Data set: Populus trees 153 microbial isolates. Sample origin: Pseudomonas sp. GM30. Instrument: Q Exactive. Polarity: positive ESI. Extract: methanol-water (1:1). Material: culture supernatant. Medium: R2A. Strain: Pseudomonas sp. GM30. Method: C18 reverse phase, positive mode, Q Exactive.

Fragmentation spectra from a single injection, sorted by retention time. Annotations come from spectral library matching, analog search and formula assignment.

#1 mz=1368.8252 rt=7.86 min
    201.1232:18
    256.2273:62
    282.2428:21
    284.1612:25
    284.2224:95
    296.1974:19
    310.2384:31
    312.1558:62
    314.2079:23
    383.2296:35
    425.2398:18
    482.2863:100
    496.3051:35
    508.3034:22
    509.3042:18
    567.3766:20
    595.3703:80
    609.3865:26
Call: Formula only (level 4): C65H113N11O20, [M+H]+.
Peak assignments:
- 201.1232 C9H17N2O3+
- 256.2273 C15H30NO2+
- 282.2428 C17H32NO2+
- 284.2224 C16H30NO3+
- 296.1974 C15H26N3O3+
- 310.2384 C18H32NO3+

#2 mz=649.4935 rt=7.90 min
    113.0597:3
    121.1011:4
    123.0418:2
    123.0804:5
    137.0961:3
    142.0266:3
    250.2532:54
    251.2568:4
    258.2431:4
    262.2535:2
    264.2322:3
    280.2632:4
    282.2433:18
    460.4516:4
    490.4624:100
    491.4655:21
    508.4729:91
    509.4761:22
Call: Likely formula C34H69N2O7P ([M+H]+, ion C34H70N2O7P+). Class: Organic phosphoric acids and derivatives.
Peak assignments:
- 123.0804 C8H11O+
- 250.2532 C17H32N+
- 258.2431 C15H32NO2+
- 282.2433 C17H32NO2+
- 460.4516 C31H58NO+
- 490.4624 C32H60NO2+
- 508.4729 C32H62NO3+

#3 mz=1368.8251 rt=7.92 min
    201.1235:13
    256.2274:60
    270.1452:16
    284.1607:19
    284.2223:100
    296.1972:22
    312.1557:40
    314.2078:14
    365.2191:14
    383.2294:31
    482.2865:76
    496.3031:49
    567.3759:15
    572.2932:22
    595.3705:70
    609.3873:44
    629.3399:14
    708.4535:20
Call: C65H114N11O20+ fits the precursor and fragments; [M+H]+ of C65H113N11O20. Structure not assigned.
Peak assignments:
- 201.1235 C9H17N2O3+
- 256.2274 C15H30NO2+
- 270.1452 C12H20N3O4+
- 284.1607 C13H22N3O4+
- 284.2223 C16H30NO3+
- 296.1972 C15H26N3O3+
- 312.1557 C14H22N3O5+
- 314.2078 C15H28N3O4+

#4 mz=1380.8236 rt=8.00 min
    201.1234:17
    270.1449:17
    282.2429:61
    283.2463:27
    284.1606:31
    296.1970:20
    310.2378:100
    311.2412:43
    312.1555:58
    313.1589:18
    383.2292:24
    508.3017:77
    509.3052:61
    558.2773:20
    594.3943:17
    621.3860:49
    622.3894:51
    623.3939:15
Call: Formula C66H113N11O20 ([M+H]+), rings plus double bonds: 16. No structure assigned.
Peak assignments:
- 201.1234 C9H17N2O3+
- 270.1449 C12H20N3O4+
- 282.2429 C17H32NO2+
- 284.1606 C13H22N3O4+
- 296.1970 C15H26N3O3+
- 310.2378 C18H32NO3+
- 312.1555 C14H22N3O5+

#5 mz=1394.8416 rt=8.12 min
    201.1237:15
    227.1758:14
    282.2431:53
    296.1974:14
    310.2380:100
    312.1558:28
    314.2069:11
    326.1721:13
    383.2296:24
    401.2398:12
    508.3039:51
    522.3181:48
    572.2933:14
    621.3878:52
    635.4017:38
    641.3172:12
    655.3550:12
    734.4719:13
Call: No annotation.

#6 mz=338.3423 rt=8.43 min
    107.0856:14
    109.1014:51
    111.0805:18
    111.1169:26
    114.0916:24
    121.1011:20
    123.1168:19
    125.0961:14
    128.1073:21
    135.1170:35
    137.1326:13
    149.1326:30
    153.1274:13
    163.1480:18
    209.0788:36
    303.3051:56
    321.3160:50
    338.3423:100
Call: Level 3: C22H43NO | [M+H]+ | FA 22:1 amide or isomer. (fatty acid amide).
Peak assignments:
- 107.0856 C8H11+
- 109.1014 C8H13+
- 111.1169 C8H15+
- 114.0916 C6H12NO+
- 121.1011 C9H13+
- 123.1168 C9H15+
- 125.0961 C8H13O+
- 128.1073 C7H14NO+
- 135.1170 C10H15+
- 137.1326 C10H17+
- 149.1326 C11H17+
- 153.1274 C10H17O+
- 163.1480 C12H19+
- 303.3051 C22H39+ loss of H2O + NH3
- 321.3160 C22H41O+ loss of NH3
- 338.3423 precursor

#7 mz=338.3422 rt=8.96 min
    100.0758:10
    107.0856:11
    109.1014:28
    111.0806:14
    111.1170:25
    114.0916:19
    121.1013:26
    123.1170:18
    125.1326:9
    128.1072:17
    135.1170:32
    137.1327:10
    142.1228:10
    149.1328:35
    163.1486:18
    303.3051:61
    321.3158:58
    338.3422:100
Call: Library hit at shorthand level: FA 22:1 amide | C22H43NO | [M+H]+.
Peak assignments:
- 109.1014 C8H13+
- 111.1170 C8H15+
- 114.0916 C6H12NO+
- 121.1013 C9H13+
- 123.1170 C9H15+
- 125.1326 C9H17+
- 128.1072 C7H14NO+
- 135.1170 C10H15+
- 137.1327 C10H17+
- 142.1228 C8H16NO+
- 149.1328 C11H17+
- 163.1486 C12H19+
- 303.3051 C22H39+ loss of H2O + NH3
- 321.3158 C22H41O+ loss of NH3
- 338.3422 precursor
